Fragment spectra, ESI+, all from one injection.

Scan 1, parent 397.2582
strong (>30%): 81.070 [C6H9+] 95.086 [C7H11+] 135.117 [C10H15+] 107.086 [C8H11+] 343.227 [C22H31O3+ (loss of 3 H2O)] 133.101 361.238 [C22H33O4+ (loss of 2 H2O)] 93.070 [C7H9+] 325.216 [C22H29O2+ (loss of H8O4)] 121.101 105.070 [C8H9+] 109.101 [C8H13+] 69.070 [C5H9+] 119.086 [C9H11+]
ID: Likely formula C22H36O6 ([M+H]+, ion C22H37O6+). Observed at 274 s.

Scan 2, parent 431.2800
strong (>30%): 81.070 [C6H9+] 95.086 [C7H11+] 133.101 93.070 [C7H9+] 119.086 [C9H11+] 107.086 [C8H11+] 99.080 131.086 [C10H11+] 145.101 [C11H13+] 109.101 [C8H13+] 121.101 105.070 [C8H9+] 69.070 147.117 [C11H15+]
ID: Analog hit: Bufalin | CC12CCC(O)CC1CCC1C2CCC2(C)C(c3ccc(=O)oc3)CCC12O | [M+H]+ | delta +44.0262 | +C2H4O. Likely C26H38O5, observed as [M+H]+. Treat the relationship as a lead only. Observed at 281 s.

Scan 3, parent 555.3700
strong (>30%): 81.070 [C6H9+] 95.086 [C7H11+] 93.070 [C7H9+] 107.086 [C8H11+] 99.081 69.070 [C5H9+] 119.086 [C9H11+] 109.101 [C8H13+] 121.101 133.101 67.055 [C5H7+] 145.101 [C11H13+] 131.086 [C10H11+] 159.117 [C12H15+]
ID: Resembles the [M+H]+ spectrum of Alisol C monoacetate (CC(=O)OC(CC(C)C1=C2CC(O)C3C4(C)CCC(=O)C(C)(C)C4CCC3(C)C2(C)CC1=O)C1OC1(C)C, m/z 529.3524); the precursor differs by +C2H2. Likely C34H50O6, observed as [M+H]+. The link is tentative. Observed at 284 s.

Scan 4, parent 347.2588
strong (>30%): 161.133 [C12H17+] 121.101 95.086 [C7H11+] 107.086 [C8H11+] 119.086 [C9H11+] 187.148 [C14H19+] 81.070 [C6H9+] 109.101 [C8H13+] 147.117 [C11H15+] 133.101 329.247 [C22H33O2+ (loss of H2O)] 93.070 [C7H9+] 105.070 [C8H9+] 159.117 [C12H15+]
ID: Ion formula C22H35O3+; adduct and structure open. Observed at 295 s.

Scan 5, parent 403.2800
strong (>30%): 145.061 [C5H9N2O3+] 106.050 [C3H8NO3+] 298.237 [C17H32NO3+]
medium (5-30%): 385.273 223.206 [C15H27O+] 129.018 [C5H5O4+] 151.076 [C9H11O2+] 367.263 81.070 [C6H9+] 95.086 [C7H11+] 109.101 [C8H13+] 185.081 [C9H13O4+] 116.034 [C4H6NO3+] 69.070 [C5H9+]
ID: Likely formula C20H38N2O6 ([M+H]+, ion C20H39N2O6+). Likely class: Carboxylic acids and derivatives. Observed at 295 s.
Ranked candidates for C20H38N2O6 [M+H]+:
  CCCCCCCCCCCCC(O)CC(=O)NCC(=O)NC(CO)C(=O)O (in silico): 0.06
  CC(C)CCCCCCCCCC(O)CC(=O)NCC(=O)NC(CO)C(=O)O (in silico): 0.05
  none of these: 0.89

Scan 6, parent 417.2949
strong (>30%): 145.061 [C5H9N2O3+] 106.050 [C3H8NO3+]
medium (5-30%): 312.253 [C18H34NO3+] 399.286 [C21H39N2O5+ (loss of H2O)] 81.070 [C6H9+] 284.258 [C17H34NO2+] 266.248 [C17H32NO+] 60.045 [C2H6NO+] 116.034 [C4H6NO3+] 381.276 [C21H37N2O4+ (loss of 2 H2O)] 95.086 [C7H11+] 237.221 [C16H29O+] 135.117 [C10H15+] 97.101 [C7H13+]
ID: Likely formula C21H40N2O6 ([M+H]+, ion C21H41N2O6+). Likely class: Carboxylic acids and derivatives. Observed at 302 s.
Ranked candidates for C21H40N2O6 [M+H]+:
  CCCCCCCCCCCCCC(O)CC(=O)NCC(=O)NC(CO)C(=O)O (in silico): 0.15
  CC(C)CCCCCCCCCCC(O)CC(=O)NCC(=O)NC(CO)C(=O)O (in silico): 0.06
  none of these: 0.79

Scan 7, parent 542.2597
strong (>30%): 109.029 [C6H5O2+] 127.039 [C6H7O3+] 57.070 [C4H9+] 229.071 [C10H13O6+]
medium (5-30%): 81.034 [C5H5O+] 85.065 [C5H9O+] 195.102 [C11H15O3+] 95.086 [C7H11+] 81.070 [C6H9+] 97.029 [C5H5O2+] 271.118 [C13H19O6+] 163.076 [C10H11O2+] 169.050 [C8H9O4+] 93.070 [C7H9+]
ID: Likely formula C26H36O11 ([M+NH4]+, ion C26H40NO11+). Observed at 305 s.

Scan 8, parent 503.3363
strong (>30%): 81.070 [C6H9+] 95.086 [C7H11+] 93.070 [C7H9+] 67.055 [C5H7+] 109.101 [C8H13+] 107.086 [C8H11+] 69.070 [C5H9+] 121.101 145.101 [C11H13+] 119.086 [C9H11+] 133.101 99.081 [C6H11O+] 105.070 [C8H9+] 79.055 [C6H7+]
ID: Ion formula C30H47O6+; adduct and structure open. Observed at 306 s.

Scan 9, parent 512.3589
strong (>30%): 81.070 [C6H9+] 95.086 [C7H11+] 93.070 [C7H9+] 67.055 [C5H7+] 109.101 [C8H13+] 107.086 [C8H11+] 121.101 69.070 [C5H9+] 133.101 119.086 [C9H11+] 221.154 [C14H21O2+] 135.117 [C10H15+] 83.086 [C6H11+] 161.133 [C12H17+]
ID: Likely formula C28H46O7 ([M+NH4]+, ion C28H50NO7+). Observed at 308 s.
Ranked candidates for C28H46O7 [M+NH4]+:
  Pladienolide A, CCC(O)C(C)C1OC1CC(C)C=CC=C(C)C1OC(=O)CC(O)CCC(C)(O)C(O)C=CC1C: 0.11
  CCC(O)C(C)C1OC1CC(C)C=CC=CC1OC(=O)C(C)C(O)CCC(C)(O)C(O)C=CC1C: 0.11
  CC=CCCC(O)C1CCC(C(O)CCCCCC(=O)CCCCC2CC(CC(C)=O)C(=O)O2)O1: 0.05
  none of these: 0.73

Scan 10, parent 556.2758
strong (>30%): 109.029 [C6H5O2+] 127.039 [C6H7O3+] 99.081 [C6H11O+] 229.071 [C10H13O6+]
medium (5-30%): 71.086 [C5H11+] 81.034 [C5H5O+] 195.102 [C11H15O3+] 97.029 [C5H5O2+] 169.050 [C8H9O4+] 163.076 [C10H11O2+] 285.133 [C14H21O6+] 139.039 [C7H7O3+]
weak (<5%): 187.060 99.044
ID: Likely formula C27H38O11 ([M+NH4]+, ion C27H42NO11+). Observed at 313 s.

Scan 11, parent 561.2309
strong (>30%): 216.076 [C11H13NaO3+•] 193.086 [C11H13O3+] 561.231 [C27H38NaO11+ (precursor)]
medium (5-30%): 251.053 [C10H12NaO6+] 193.048 [C8H10NaO4+] 149.021 [C6H6NaO3+] 81.070 [C6H9+] 95.086 [C7H11+] 125.021 [C4H6NaO3+] 201.052 [C10H10NaO3+] 67.055 [C5H7+] 69.070 [C5H9+] 109.029 [C6H5O2+] 109.101 [C8H13+]
ID: Likely formula C27H38O11 ([M+Na]+, ion C27H38NaO11+). Another ion of the same compound would help confirm this. Observed at 313 s.

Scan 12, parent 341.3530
strong (>30%): 86.097 [C5H12N+] 341.353 [C21H45N2O+ (precursor)]
medium (5-30%): 324.326 [C21H42NO+ (loss of NH3)] 103.123 [C5H15N2+] 95.086 [C7H11+] 69.070 [C5H9+]
weak (<5%): 81.070 [C6H9+] 57.070 109.101 71.086 83.086 239.237 121.101 85.101
ID: Likely formula C21H44N2O ([M+H]+, ion C21H45N2O+). Likely class: Fatty Acyls. Observed at 313 s.
Ranked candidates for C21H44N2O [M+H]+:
  N-(5-aminopentyl)hexadecanamide, CCCCCCCCCCCCCCCC(=O)NCCCCCN (in silico): 0.11
  none of these: 0.89

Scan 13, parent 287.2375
strong (>30%): 287.237 [C20H31O+ (precursor)] 269.227 [C20H29+ (loss of H2O)] 268.300
medium (5-30%): 269.303 81.070 [C6H9+] 95.086 [C7H11+] 213.164 [C16H21+ (loss of C4H10O)] 173.133 [C13H17+] 229.195 [C17H25+ (loss of C3H6O)] 109.101 [C8H13+] 159.117 [C12H15+] 69.070 [C5H9+] 161.133 [C12H17+] 121.101
ID: Ion formula C20H31O+; adduct and structure open. Observed at 313 s.

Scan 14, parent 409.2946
strong (>30%): 95.086 [C7H11+] 109.101 [C8H13+] 81.070 [C6H9+] 107.086 [C8H11+] 133.101 101.060 [C5H9O2+] 111.044 [C6H7O2+] 121.101 93.070 [C7H9+] 119.086 [C9H11+] 147.117 [C11H15+] 135.117 [C10H15+] 175.148 [C13H19+] 373.274 [C24H37O3+ (loss of 2 H2O)]
ID: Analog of FA 20:4;O; mass difference +88.0524, +C4H8O2. Formula C24H40O5, [M+H]+. The link is tentative. Observed at 315 s.

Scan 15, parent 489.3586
strong (>30%): 95.086 [C7H11+] 81.070 [C6H9+] 69.070 [C5H9+] 161.133 [C12H17+] 119.086 [C9H11+] 93.070 [C7H9+] 133.101 109.101 [C8H13+] 67.055 [C5H7+] 105.070 [C8H9+] 107.086 [C8H11+] 147.117 [C11H15+] 121.101 489.362 [C30H49O5+ (precursor)]
ID: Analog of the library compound (CC(C(O)C=CC(C)(C)O)C1CCC2(C)C3C(=O)C=C4C(CCC(O)C4(C)C)C3(C)CCC12C); mass difference +15.9949, +O. So [M+H]+ of C30H48O5. Most simply an extra oxygen (hydroxylated or oxidized form), position undetermined. Treat the relationship as a lead only. Observed at 315 s.

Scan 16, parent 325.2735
strong (>30%): 95.086 [C7H11+] 109.101 [C8H13+] 307.263 [C20H35O2+ (loss of H2O)] 81.070 [C6H9+] 69.070 [C5H9+] 83.086 [C6H11+] 289.252 [C20H33O+ (loss of 2 H2O)] 97.101 [C7H13+] 123.117 [C9H15+]
medium (5-30%): 121.101 111.117 [C8H15+] 99.080 [C6H11O+] 135.117 [C10H15+] 107.086 [C8H11+]
ID: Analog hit: FA 18:2 | [M+H]+ | delta +44.0262 | +C2H4O. So [M+H]+ of C20H36O3. The link is tentative. Observed at 316 s.

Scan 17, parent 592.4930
strong (>30%): 180.102 [C10H14NO2+] 299.139 81.070 [C6H9+] 95.086 [C7H11+] 300.142 279.232 [C18H31O2+] 67.055 [C5H7+] 109.101 [C8H13+] 301.154
medium (5-30%): 123.117 [C9H15+] 181.106 137.133 [C10H17+] 121.101 93.070 [C7H9+]
ID: Ion formula C36H66NO5+; adduct and structure open. Observed at 317 s.

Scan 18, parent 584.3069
strong (>30%): 127.039 [C6H7O3+] 57.070 [C4H9+] 109.029 [C6H5O2+] 85.065 [C5H9O+] 271.118 [C13H19O6+]
medium (5-30%): 229.107 [C11H17O5+] 313.164 [C16H25O6+] 81.034 [C5H5O+] 99.044 [C5H7O2+] 211.097 [C11H15O4+] 169.050 [C8H9O4+]
weak (<5%): 139.039 [C7H7O3+] 99.081 [C6H11O+] 97.029 [C5H5O2+]
ID: Likely formula C29H42O11 ([M+NH4]+, ion C29H46NO11+). Observed at 319 s.

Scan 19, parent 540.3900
strong (>30%): 81.070 [C6H9+] 95.086 [C7H11+] 84.081 93.070 [C7H9+] 109.101 [C8H13+] 107.086 [C8H11+] 67.055 [C5H7+] 121.101 133.101 119.086 [C9H11+] 69.070 [C5H9+] 135.117 [C10H15+] 131.086 [C10H11+] 99.081 [C6H11O+]
ID: Ion formula C30H54NO7+; adduct and structure open. Observed at 319 s.

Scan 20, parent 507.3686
strong (>30%): 81.070 [C6H9+] 95.086 [C7H11+] 93.070 [C7H9+] 121.101 67.055 [C5H7+] 109.101 [C8H13+] 107.086 [C8H11+] 133.101 69.070 [C5H9+] 135.117 [C10H15+] 136.112 99.081 119.086 [C9H11+] 147.117 [C11H15+]
ID: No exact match. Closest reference: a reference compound, CC(C(O)C=CC(C)(C)O)C1CCC2(C)C3C(=O)C=C4C(CCC(O)C4(C)C)C3(C)CCC12C ([M+H]+ 473.3625), shifted by +34.0055 (+H2O2). That gives C30H50O6 ([M+H]+). The scaffold is a hypothesis. Observed at 320 s.

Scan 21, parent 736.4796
strong (>30%): 103.039 [C4H7O3+] 87.044 [C4H7O2+]
medium (5-30%): 71.086 [C5H11+] 89.060 [C4H9O2+] 85.101 [C6H13+] 291.232 [C19H31O2+] 133.086 247.206 [C17H27O+] 131.070 [C6H11O3+] 57.070 [C4H9+] 147.065 [C6H11O4+] 121.065 [C8H9O+] 147.081 [C10H11O+] 81.070 [C6H9+]
ID: Likely formula C37H66O13 ([M+NH4]+, ion C37H70NO13+). Likely class: Phenol ethers. Observed at 321 s.
Ranked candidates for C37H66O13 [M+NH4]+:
  CCCCCCCCCc1ccc(OCCOCCOCCOCCOCCOCCOCCOCCOCCOCCOCC(=O)O)cc1: 0.45
  CCC(C)CCC(CC)c1ccc(OCCOCCOCCOCCOCCOCCOCCOCCOCCOCCOCC(=O)O)cc1: 0.07
  none of these: 0.48

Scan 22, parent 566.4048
strong (>30%): 95.086 [C7H11+] 81.070 [C6H9+] 109.101 [C8H13+] 67.055 [C5H7+] 121.101 93.070 [C7H9+] 69.070 [C5H9+] 107.086 [C8H11+] 135.117 [C10H15+] 133.101 119.086 [C9H11+] 131.086 [C10H11+] 83.086 [C6H11+] 145.101 [C11H13+]
ID: Tentative composition C32H56NO7+. Observed at 321 s.

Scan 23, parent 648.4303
strong (>30%): 103.039 [C4H7O3+] 87.044 [C4H7O2+]
medium (5-30%): 71.086 [C5H11+] 89.060 [C4H9O2+] 291.232 [C19H31O2+] 85.101 [C6H13+] 131.070 [C6H11O3+] 247.206 [C17H27O+] 121.065 [C8H9O+] 133.086 57.070 [C4H9+] 147.065 [C6H11O4+] 175.097 [C8H15O4+] 165.091 [C10H13O2+]
ID: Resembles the [M+NH4]+ spectrum of Nonoxynol-9 (CCCCCCCCCc1ccc(OCCOCCOCCOCCOCCOCCOCCOCCOCCO)cc1, m/z 634.4525); the precursor differs by +O -H2. Likely C33H58O11, observed as [M+NH4]+. Suggests CH2 oxidized to a carbonyl. Treat the relationship as a lead only. Observed at 322 s.

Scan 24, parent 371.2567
strong (>30%): 371.258 [C24H35O3+ (precursor)] 81.070 [C6H9+]
medium (5-30%): 95.086 [C7H11+] 147.117 [C11H15+] 109.101 [C8H13+] 353.248 [C24H33O2+ (loss of H2O)] 107.086 [C8H11+] 133.101 93.070 [C7H9+] 121.101 135.117 [C10H15+] 145.101 [C11H13+] 67.055 [C5H7+] 325.253
ID: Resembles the [M+H-H2O]+ spectrum of Deoxycholic acid (CC(CCC(=O)O)C1CCC2C3CCC4CC(O)CCC4(C)C3CC(O)C12C, m/z 375.2894); the precursor differs by -H4. Ion formula C24H35O3+. Treat the relationship as a lead only. Observed at 323 s.

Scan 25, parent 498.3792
strong (>30%): 95.086 [C7H11+] 81.070 [C6H9+] 93.070 [C7H9+] 223.170 [C14H23O2+] 121.101 107.086 [C8H11+] 277.216 [C18H29O2+] 163.148 [C12H19+] 109.101 [C8H13+] 67.055 [C5H7+] 205.159 [C14H21O+] 135.117 [C10H15+] 124.039 463.342 [C28H47O5+ (loss of H2O + NH3)]
ID: Ion formula C28H52NO6+; adduct and structure open. Observed at 326 s.

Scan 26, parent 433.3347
strong (>30%): 273.221 [C19H29O+] 255.211 [C19H27+] 415.321 [C27H43O3+ (loss of H2O)]
medium (5-30%): 433.332 [C27H45O4+ (precursor)] 147.117 [C11H15+] 161.133 [C12H17+] 134.027 85.065 [C5H9O+] 159.117 [C12H15+] 357.279 [C24H37O2+ (loss of C3H8O2)] 274.225 113.060 [C6H9O2+] 256.214 173.133 [C13H17+]
ID: Likely formula C27H44O4 ([M+H]+, ion C27H45O4+). Observed at 326 s.

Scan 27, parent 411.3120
strong (>30%): 357.279 [C24H37O2+ (loss of 3 H2O)] 81.070 [C6H9+] 95.086 [C7H11+] 93.070 [C7H9+] 109.101 [C8H13+] 121.101 107.086 [C8H11+] 69.070 [C5H9+] 85.029 [C4H5O2+] 375.289 [C24H39O3+ (loss of 2 H2O)] 133.101 291.232 [C19H31O2+] 121.065 [C8H9O+] 79.054 [C6H7+]
ID: Tentative composition C24H43O5+. Another ion of the same compound would help confirm this. Observed at 326 s.

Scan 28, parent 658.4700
strong (>30%): 103.039 [C4H7O3+] 89.060 [C4H9O2+] 57.070 [C4H9+] 71.086 [C5H11+]
medium (5-30%): 133.086 59.050 [C3H7O+] 85.101 [C6H13+] 216.076 87.044 [C4H7O2+] 81.070 [C6H9+] 95.086 [C7H11+] 117.091 [C6H13O2+] 67.055 [C5H7+] 617.295
ID: Likely formula C32H64O12 ([M+NH4]+, ion C32H68NO12+). Observed at 327 s.
Ranked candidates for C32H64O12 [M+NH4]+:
  CCCCCCCCCCCCOCCOCCOCCOCCOCCOCCOCCOCCOCCOCC(=O)O: 0.18
  none of these: 0.82

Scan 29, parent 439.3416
strong (>30%): 81.070 [C6H9+] 85.029 [C4H5O2+] 67.055 [C5H7+] 95.086 [C7H11+] 123.117 [C9H15+] 385.310 [C26H41O2+ (loss of 3 H2O)] 109.101 [C8H13+] 69.070 [C5H9+] 121.101 263.201 [C17H27O2+] 135.117 [C10H15+] 133.101
medium (5-30%): 93.070 [C7H9+] 83.086 [C6H11+]
ID: Tentative composition C26H47O5+. Observed at 329 s.

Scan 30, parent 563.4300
strong (>30%): 95.086 [C7H11+] 81.070 [C6H9+] 109.101 [C8H13+] 67.055 [C5H7+] 121.101 69.070 [C5H9+] 107.086 [C8H11+] 119.086 [C9H11+] 93.070 [C7H9+] 147.117 [C11H15+] 133.101 83.086 [C6H11+] 135.117 [C10H15+] 131.086 [C10H11+]
ID: Ion formula C34H59O6+; adduct and structure open. Observed at 330 s.

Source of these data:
Instrument: Q Exactive
Study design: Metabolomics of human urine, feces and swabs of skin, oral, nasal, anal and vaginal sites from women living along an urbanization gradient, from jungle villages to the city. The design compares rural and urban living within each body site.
Run type: blank
Method: C18 positive ESI, Q Exactive
Project: Amerindians UrbanizationGradient
Tags: feces, urine, skin, urban
